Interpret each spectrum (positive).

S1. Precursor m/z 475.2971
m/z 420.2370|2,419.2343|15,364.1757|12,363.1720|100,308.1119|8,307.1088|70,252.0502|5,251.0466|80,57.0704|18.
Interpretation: Likely formula C28H43O4P ([M+H]+, ion C28H44O4P+). Class: Organic phosphoric acids and derivatives. tR 4.6 min.
Fragment ions: 57.0704: C4H9+ | 251.0466: C12H12O4P+ | 307.1088: C16H20O4P+ | 363.1720: C20H28O4P+ | 419.2343: C24H36O4P+ loss of C4H8
Possible structures for C28H43O4P [M+H]+ (probability): bis(2,4-ditert-butylphenyl) hydrogen phosphate, CC(C)(C)c1ccc(OP(=O)(O)Oc2ccc(C(C)(C)C)cc2C(C)(C)C)c(C(C)(C)C)c1 0.30 | bis(2,6-ditert-butylphenyl) hydrogen phosphate, CC(C)(C)c1cccc(C(C)(C)C)c1OP(=O)(O)Oc1c(C(C)(C)C)cccc1C(C)(C)C 0.07 | CC(C)(C)CC(C)(C)c1ccc(OP(=O)(O)Oc2ccc(C(C)(C)CC(C)(C)C)cc2)cc1 0.04 | bis(3,5-ditert-butylphenyl) hydrogen phosphate, CC(C)(C)c1cc(OP(=O)(O)Oc2cc(C(C)(C)C)cc(C(C)(C)C)c2)cc(C(C)(C)C)c1 0.03 | other 0.56

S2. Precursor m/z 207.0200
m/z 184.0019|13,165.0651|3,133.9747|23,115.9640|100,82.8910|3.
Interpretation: Not annotated. tR 3.9 min.

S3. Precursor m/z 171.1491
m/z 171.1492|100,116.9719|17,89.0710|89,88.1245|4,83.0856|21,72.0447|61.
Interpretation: Likely formula C9H18N2O ([M+H]+, ion C9H19N2O+). tR 4.2 min.
Fragment ions: 72.0447: C3H6NO+ loss of C6H13N | 83.0856: C6H11+ loss of C3H8N2O | 89.0710: C3H9N2O+ loss of C6H10 | 171.1492: C9H19N2O+ (precursor)
Possible structures for C9H18N2O [M+H]+ (probability): 3-Cyclohexyl-1,1-dimethylurea, CN(C)C(=O)NC1CCCCC1 0.30 | 3-(cyclohexylamino)propanamide, NC(=O)CCNC1CCCCC1 0.04 | other 0.66

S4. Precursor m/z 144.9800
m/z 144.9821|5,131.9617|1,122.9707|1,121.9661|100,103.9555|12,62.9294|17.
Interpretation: No annotation. tR 3.4 min.

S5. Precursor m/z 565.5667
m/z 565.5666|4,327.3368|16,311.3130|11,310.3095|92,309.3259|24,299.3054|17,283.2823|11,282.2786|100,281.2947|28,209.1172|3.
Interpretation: Likely formula C36H72N2O2 ([M+H]+, ion C36H73N2O2+). Class: Fatty Acyls. tR 3.9 min.
Fragment ions: 281.2947: C18H37N2+ | 282.2786: C18H36NO+ | 299.3054: C18H39N2O+ | 309.3259: C20H41N2+ | 310.3095: C20H40NO+ | 327.3368: C20H43N2O+ | 565.5666: C36H73N2O2+ (precursor)
Possible structures for C36H72N2O2 [M+H]+ (probability): N-[2-(hexadecanoylamino)ethyl]octadecanamide, CCCCCCCCCCCCCCCCCC(=O)NCCNC(=O)CCCCCCCCCCCCCCC 0.57 | other 0.43

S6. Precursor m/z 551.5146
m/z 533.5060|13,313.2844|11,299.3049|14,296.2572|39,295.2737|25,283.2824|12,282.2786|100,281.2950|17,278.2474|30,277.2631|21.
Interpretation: Best ion formula, uncertain: C34H67N2O3+. tR 3.6 min.
Fragment ions: 277.2631: C18H33N2+ | 278.2474: C18H32NO+ | 281.2950: C18H37N2+ | 282.2786: C18H36NO+ | 295.2737: C18H35N2O+ | 296.2572: C18H34NO2+ | 299.3049: C18H39N2O+ | 313.2844: C18H37N2O2+ | 533.5060: C34H65N2O2+ loss of H2O

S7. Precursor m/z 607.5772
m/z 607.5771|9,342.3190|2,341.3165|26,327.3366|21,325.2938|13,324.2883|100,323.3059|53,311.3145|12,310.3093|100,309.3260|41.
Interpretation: Likely formula C38H74N2O3 ([M+H]+, ion C38H75N2O3+). Class: Fatty Acyls. tR 4.3 min.
Fragment ions: 309.3260: C20H41N2+ | 310.3093: C20H40NO+ | 323.3059: C20H39N2O+ | 324.2883: C20H38NO2+ | 327.3366: C20H43N2O+ | 341.3165: C20H41N2O2+ | 607.5771: C38H75N2O3+ (precursor)

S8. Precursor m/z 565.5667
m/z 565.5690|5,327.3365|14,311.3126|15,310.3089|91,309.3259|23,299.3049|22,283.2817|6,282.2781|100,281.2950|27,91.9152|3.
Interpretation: Likely formula C36H72N2O2 ([M+H]+, ion C36H73N2O2+). Class: Fatty Acyls. tR 4.6 min.
Fragment ions: 281.2950: C18H37N2+ | 282.2781: C18H36NO+ | 299.3049: C18H39N2O+ | 309.3259: C20H41N2+ | 327.3365: C20H43N2O+ | 565.5690: C36H73N2O2+ (precursor)
Possible structures for C36H72N2O2 [M+H]+ (probability): N-[2-(hexadecanoylamino)ethyl]octadecanamide, CCCCCCCCCCCCCCCCCC(=O)NCCNC(=O)CCCCCCCCCCCCCCC 0.57 | other 0.43

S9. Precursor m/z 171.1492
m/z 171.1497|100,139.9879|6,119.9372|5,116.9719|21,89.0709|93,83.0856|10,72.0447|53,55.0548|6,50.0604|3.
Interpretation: Likely formula C9H18N2O ([M+H]+, ion C9H19N2O+). tR 4.4 min.
Fragment ions: 55.0548: C4H7+ | 72.0447: C3H6NO+ loss of C6H13N | 83.0856: C6H11+ loss of C3H8N2O | 89.0709: C3H9N2O+ loss of C6H10 | 171.1497: C9H19N2O+ (precursor)
Possible structures for C9H18N2O [M+H]+ (probability): 3-Cyclohexyl-1,1-dimethylurea, CN(C)C(=O)NC1CCCCC1 0.41 | other 0.59

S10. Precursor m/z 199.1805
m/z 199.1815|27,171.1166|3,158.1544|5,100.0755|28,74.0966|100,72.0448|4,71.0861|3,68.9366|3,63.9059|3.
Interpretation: Likely formula C11H22N2O ([M+H]+, ion C11H23N2O+). tR 3.2 min.
Fragment ions: 74.0966: C4H12N+ | 100.0755: C5H10NO+ loss of C6H13N | 158.1544: C9H20NO+ loss of C2H3N | 199.1815: C11H23N2O+ (precursor)
Possible structures for C11H22N2O [M+H]+ (probability): 3-cyclohexyl-1,1-diethylurea, CCN(CC)C(=O)NC1CCCCC1 0.19 | other 0.81

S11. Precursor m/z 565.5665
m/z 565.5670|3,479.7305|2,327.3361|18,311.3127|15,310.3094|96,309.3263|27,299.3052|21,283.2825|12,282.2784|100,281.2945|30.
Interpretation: Likely formula C36H72N2O2 ([M+H]+, ion C36H73N2O2+). Class: Fatty Acyls. tR 4.2 min.
Fragment ions: 281.2945: C18H37N2+ | 282.2784: C18H36NO+ | 299.3052: C18H39N2O+ | 309.3263: C20H41N2+ | 310.3094: C20H40NO+ | 327.3361: C20H43N2O+ | 565.5670: C36H73N2O2+ (precursor)
Possible structures for C36H72N2O2 [M+H]+ (probability): N-[2-(hexadecanoylamino)ethyl]octadecanamide, CCCCCCCCCCCCCCCCCC(=O)NCCNC(=O)CCCCCCCCCCCCCCC 0.57 | other 0.43

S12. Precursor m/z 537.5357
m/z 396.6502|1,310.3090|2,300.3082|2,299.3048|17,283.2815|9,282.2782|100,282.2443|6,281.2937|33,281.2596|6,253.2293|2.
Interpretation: Likely formula C34H68N2O2 ([M+H]+, ion C34H69N2O2+). Class: Fatty Acyls. tR 3.2 min.
Fragment ions: 281.2596: C17H33N2O+ | 282.2782: C18H36NO+ | 299.3048: C18H39N2O+
Possible structures for C34H68N2O2 [M+H]+ (probability): N-[2-(hexadecanoylamino)ethyl]hexadecanamide, CCCCCCCCCCCCCCCC(=O)NCCNC(=O)CCCCCCCCCCCCCCC 0.58 | other 0.42

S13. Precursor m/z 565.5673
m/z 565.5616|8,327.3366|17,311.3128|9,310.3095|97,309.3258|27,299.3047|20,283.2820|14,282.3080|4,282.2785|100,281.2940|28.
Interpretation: Likely formula C36H72N2O2 ([M+H]+, ion C36H73N2O2+). Class: Fatty Acyls. tR 3.5 min.
Fragment ions: 281.2940: C18H37N2+ | 282.2785: C18H36NO+ | 299.3047: C18H39N2O+ | 309.3258: C20H41N2+ | 310.3095: C20H40NO+ | 327.3366: C20H43N2O+ | 565.5616: C36H73N2O2+ (precursor)
Possible structures for C36H72N2O2 [M+H]+ (probability): N-[2-(hexadecanoylamino)ethyl]octadecanamide, CCCCCCCCCCCCCCCCCC(=O)NCCNC(=O)CCCCCCCCCCCCCCC 0.57 | other 0.43

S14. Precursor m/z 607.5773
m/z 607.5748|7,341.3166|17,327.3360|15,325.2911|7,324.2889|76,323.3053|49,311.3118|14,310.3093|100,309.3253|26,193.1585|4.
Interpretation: Likely formula C38H74N2O3 ([M+H]+, ion C38H75N2O3+). Class: Fatty Acyls. tR 4.5 min.
Fragment ions: 193.1585: C13H21O+ | 309.3253: C20H41N2+ | 310.3093: C20H40NO+ | 323.3053: C20H39N2O+ | 324.2889: C20H38NO2+ | 327.3360: C20H43N2O+ | 341.3166: C20H41N2O2+ | 607.5748: C38H75N2O3+ (precursor)

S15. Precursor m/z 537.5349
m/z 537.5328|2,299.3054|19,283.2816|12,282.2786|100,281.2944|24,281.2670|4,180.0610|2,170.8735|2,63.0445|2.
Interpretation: Likely formula C34H68N2O2 ([M+H]+, ion C34H69N2O2+). Class: Fatty Acyls. tR 3.7 min.
Fragment ions: 281.2944: C18H37N2+ | 282.2786: C18H36NO+ | 299.3054: C18H39N2O+ | 537.5328: C34H69N2O2+ (precursor)
Possible structures for C34H68N2O2 [M+H]+ (probability): N-[2-(hexadecanoylamino)ethyl]hexadecanamide, CCCCCCCCCCCCCCCC(=O)NCCNC(=O)CCCCCCCCCCCCCCC 0.58 | other 0.42

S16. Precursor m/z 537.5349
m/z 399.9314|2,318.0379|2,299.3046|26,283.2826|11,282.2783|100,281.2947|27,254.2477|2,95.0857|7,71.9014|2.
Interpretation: Likely formula C34H68N2O2 ([M+H]+, ion C34H69N2O2+). Class: Fatty Acyls. tR 4.4 min.
Fragment ions: 95.0857: C7H11+ | 281.2947: C18H37N2+ | 282.2783: C18H36NO+ | 299.3046: C18H39N2O+
Possible structures for C34H68N2O2 [M+H]+ (probability): N-[2-(hexadecanoylamino)ethyl]hexadecanamide, CCCCCCCCCCCCCCCC(=O)NCCNC(=O)CCCCCCCCCCCCCCC 0.58 | other 0.42

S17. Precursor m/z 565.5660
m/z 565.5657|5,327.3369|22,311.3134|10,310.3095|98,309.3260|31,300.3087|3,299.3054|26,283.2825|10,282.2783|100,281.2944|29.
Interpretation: Likely formula C36H72N2O2 ([M+H]+, ion C36H73N2O2+). Class: Fatty Acyls. tR 4.1 min.
Fragment ions: 281.2944: C18H37N2+ | 282.2783: C18H36NO+ | 299.3054: C18H39N2O+ | 309.3260: C20H41N2+ | 310.3095: C20H40NO+ | 327.3369: C20H43N2O+ | 565.5657: C36H73N2O2+ (precursor)
Possible structures for C36H72N2O2 [M+H]+ (probability): N-[2-(hexadecanoylamino)ethyl]octadecanamide, CCCCCCCCCCCCCCCCCC(=O)NCCNC(=O)CCCCCCCCCCCCCCC 0.57 | other 0.43

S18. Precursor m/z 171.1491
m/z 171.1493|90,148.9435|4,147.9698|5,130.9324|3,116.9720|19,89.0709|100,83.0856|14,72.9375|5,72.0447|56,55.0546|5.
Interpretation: Likely formula C9H18N2O ([M+H]+, ion C9H19N2O+). tR 3.4 min.
Fragment ions: 55.0546: C4H7+ | 72.0447: C3H6NO+ loss of C6H13N | 83.0856: C6H11+ loss of C3H8N2O | 89.0709: C3H9N2O+ loss of C6H10 | 171.1493: C9H19N2O+ (precursor)
Possible structures for C9H18N2O [M+H]+ (probability): 3-Cyclohexyl-1,1-dimethylurea, CN(C)C(=O)NC1CCCCC1 0.41 | other 0.59

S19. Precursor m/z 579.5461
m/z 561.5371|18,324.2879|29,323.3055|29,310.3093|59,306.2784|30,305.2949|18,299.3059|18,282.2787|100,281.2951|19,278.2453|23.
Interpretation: Best ion formula, uncertain: C36H71N2O3+. tR 4.1 min.
Fragment ions: 281.2951: C18H37N2+ | 282.2787: C18H36NO+ | 299.3059: C18H39N2O+ | 305.2949: C20H37N2+ | 306.2784: C20H36NO+ | 310.3093: C20H40NO+ | 323.3055: C20H39N2O+ | 561.5371: C36H69N2O2+ loss of H2O

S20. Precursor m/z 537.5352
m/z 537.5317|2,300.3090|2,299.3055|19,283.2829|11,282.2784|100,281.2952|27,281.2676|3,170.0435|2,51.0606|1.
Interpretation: Likely formula C34H68N2O2 ([M+H]+, ion C34H69N2O2+). Class: Fatty Acyls. tR 3.5 min.
Fragment ions: 281.2952: C18H37N2+ | 282.2784: C18H36NO+ | 299.3055: C18H39N2O+ | 537.5317: C34H69N2O2+ (precursor)
Possible structures for C34H68N2O2 [M+H]+ (probability): N-[2-(hexadecanoylamino)ethyl]hexadecanamide, CCCCCCCCCCCCCCCC(=O)NCCNC(=O)CCCCCCCCCCCCCCC 0.58 | other 0.42

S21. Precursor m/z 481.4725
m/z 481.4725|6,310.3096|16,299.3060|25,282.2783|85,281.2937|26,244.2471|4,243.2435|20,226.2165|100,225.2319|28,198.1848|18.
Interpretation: Likely formula C30H60N2O2 ([M+H]+, ion C30H61N2O2+). tR 3.8 min.
Fragment ions: 198.1848: C12H24NO+ | 225.2319: C14H29N2+ | 226.2165: C14H28NO+ | 243.2435: C14H31N2O+ | 282.2783: C18H36NO+ | 299.3060: C18H39N2O+ | 310.3096: C20H40NO+ | 481.4725: C30H61N2O2+ (precursor)
Possible structures for C30H60N2O2 [M+H]+ (probability): CCCCCCCCCCCCCCCC(=O)NCCNC(=O)CCCCCCCCCCC (in silico) 0.18 | other 0.82

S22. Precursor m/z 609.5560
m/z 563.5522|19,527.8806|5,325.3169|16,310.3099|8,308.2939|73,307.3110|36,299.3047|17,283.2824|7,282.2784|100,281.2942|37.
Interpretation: Likely formula C37H72N2O4 ([M+H]+, ion C37H73N2O4+). tR 3.8 min.
Fragment ions: 281.2942: C18H37N2+ | 282.2784: C18H36NO+ | 299.3047: C18H39N2O+ | 307.3110: C20H39N2+ | 308.2939: C20H38NO+ | 310.3099: C20H40NO+ | 563.5522: C36H71N2O2+ loss of CH2O2

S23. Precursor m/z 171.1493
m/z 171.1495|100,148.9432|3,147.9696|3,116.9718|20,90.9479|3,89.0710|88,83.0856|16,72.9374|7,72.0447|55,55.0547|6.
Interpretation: Likely formula C9H18N2O ([M+H]+, ion C9H19N2O+). tR 3.6 min.
Fragment ions: 55.0547: C4H7+ | 72.0447: C3H6NO+ loss of C6H13N | 83.0856: C6H11+ loss of C3H8N2O | 89.0710: C3H9N2O+ loss of C6H10 | 171.1495: C9H19N2O+ (precursor)
Possible structures for C9H18N2O [M+H]+ (probability): 3-Cyclohexyl-1,1-dimethylurea, CN(C)C(=O)NC1CCCCC1 0.42 | other 0.58

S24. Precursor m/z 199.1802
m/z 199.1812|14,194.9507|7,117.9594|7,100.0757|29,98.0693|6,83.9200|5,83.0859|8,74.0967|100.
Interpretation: Likely formula C11H22N2O ([M+H]+, ion C11H23N2O+). Class: Organic carbonic acids and derivatives. tR 3.7 min.
Fragment ions: 74.0967: C4H12N+ | 83.0859: C6H11+ | 100.0757: C5H10NO+ loss of C6H13N | 199.1812: C11H23N2O+ (precursor)
Possible structures for C11H22N2O [M+H]+ (probability): 3-cyclohexyl-1,1-diethylurea, CCN(CC)C(=O)NC1CCCCC1 0.20 | other 0.80

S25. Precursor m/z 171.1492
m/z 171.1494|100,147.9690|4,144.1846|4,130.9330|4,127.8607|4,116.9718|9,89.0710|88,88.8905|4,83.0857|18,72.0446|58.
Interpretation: Likely formula C9H18N2O ([M+H]+, ion C9H19N2O+). tR 3.7 min.
Fragment ions: 72.0446: C3H6NO+ loss of C6H13N | 83.0857: C6H11+ loss of C3H8N2O | 89.0710: C3H9N2O+ loss of C6H10 | 171.1494: C9H19N2O+ (precursor)
Possible structures for C9H18N2O [M+H]+ (probability): 3-Cyclohexyl-1,1-dimethylurea, CN(C)C(=O)NC1CCCCC1 0.41 | other 0.59

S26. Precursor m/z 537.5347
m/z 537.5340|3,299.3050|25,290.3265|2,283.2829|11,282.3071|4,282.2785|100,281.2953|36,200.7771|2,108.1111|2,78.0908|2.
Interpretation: Likely formula C34H68N2O2 ([M+H]+, ion C34H69N2O2+). Class: Fatty Acyls. tR 4.2 min.
Fragment ions: 281.2953: C18H37N2+ | 282.2785: C18H36NO+ | 299.3050: C18H39N2O+ | 537.5340: C34H69N2O2+ (precursor)
Possible structures for C34H68N2O2 [M+H]+ (probability): N-[2-(hexadecanoylamino)ethyl]hexadecanamide, CCCCCCCCCCCCCCCC(=O)NCCNC(=O)CCCCCCCCCCCCCCC 0.58 | other 0.42

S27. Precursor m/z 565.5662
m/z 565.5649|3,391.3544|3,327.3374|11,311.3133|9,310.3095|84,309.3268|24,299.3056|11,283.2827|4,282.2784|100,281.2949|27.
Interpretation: Likely formula C36H72N2O2 ([M+H]+, ion C36H73N2O2+). Class: Fatty Acyls. tR 3.4 min.
Fragment ions: 281.2949: C18H37N2+ | 282.2784: C18H36NO+ | 299.3056: C18H39N2O+ | 309.3268: C20H41N2+ | 310.3095: C20H40NO+ | 327.3374: C20H43N2O+ | 565.5649: C36H73N2O2+ (precursor)
Possible structures for C36H72N2O2 [M+H]+ (probability): N-[2-(hexadecanoylamino)ethyl]octadecanamide, CCCCCCCCCCCCCCCCCC(=O)NCCNC(=O)CCCCCCCCCCCCCCC 0.57 | other 0.43

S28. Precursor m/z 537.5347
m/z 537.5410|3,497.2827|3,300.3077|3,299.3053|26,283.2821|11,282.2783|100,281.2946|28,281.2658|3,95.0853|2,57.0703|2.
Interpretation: Likely formula C34H68N2O2 ([M+H]+, ion C34H69N2O2+). Class: Fatty Acyls. tR 4.6 min.
Fragment ions: 281.2946: C18H37N2+ | 282.2783: C18H36NO+ | 299.3053: C18H39N2O+ | 537.5410: C34H69N2O2+ (precursor)
Possible structures for C34H68N2O2 [M+H]+ (probability): N-[2-(hexadecanoylamino)ethyl]hexadecanamide, CCCCCCCCCCCCCCCC(=O)NCCNC(=O)CCCCCCCCCCCCCCC 0.58 | other 0.42

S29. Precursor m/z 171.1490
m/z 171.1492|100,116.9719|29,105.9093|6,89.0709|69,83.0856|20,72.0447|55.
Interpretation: Likely formula C9H18N2O ([M+H]+, ion C9H19N2O+). tR 4.1 min.
Fragment ions: 72.0447: C3H6NO+ loss of C6H13N | 83.0856: C6H11+ loss of C3H8N2O | 89.0709: C3H9N2O+ loss of C6H10 | 171.1492: C9H19N2O+ (precursor)
Possible structures for C9H18N2O [M+H]+ (probability): 3-Cyclohexyl-1,1-dimethylurea, CN(C)C(=O)NC1CCCCC1 0.30 | 3-(cyclohexylamino)propanamide, NC(=O)CCNC1CCCCC1 0.03 | other 0.67

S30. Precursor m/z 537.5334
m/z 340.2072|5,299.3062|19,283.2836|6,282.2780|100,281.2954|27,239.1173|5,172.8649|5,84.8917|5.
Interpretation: Likely formula C34H68N2O2 ([M+H]+, ion C34H69N2O2+). Class: Fatty Acyls. tR 4.1 min.
Fragment ions: 281.2954: C18H37N2+ | 282.2780: C18H36NO+ | 299.3062: C18H39N2O+
Possible structures for C34H68N2O2 [M+H]+ (probability): N-[2-(hexadecanoylamino)ethyl]hexadecanamide, CCCCCCCCCCCCCCCC(=O)NCCNC(=O)CCCCCCCCCCCCCCC 0.58 | other 0.42

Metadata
Mass spectrometer: Q Exactive
Run type: blank
Method: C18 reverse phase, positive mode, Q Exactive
Study: CMI - SEED - Cecum Metabolomics
Tags: rat, cecum, SEED, CMI
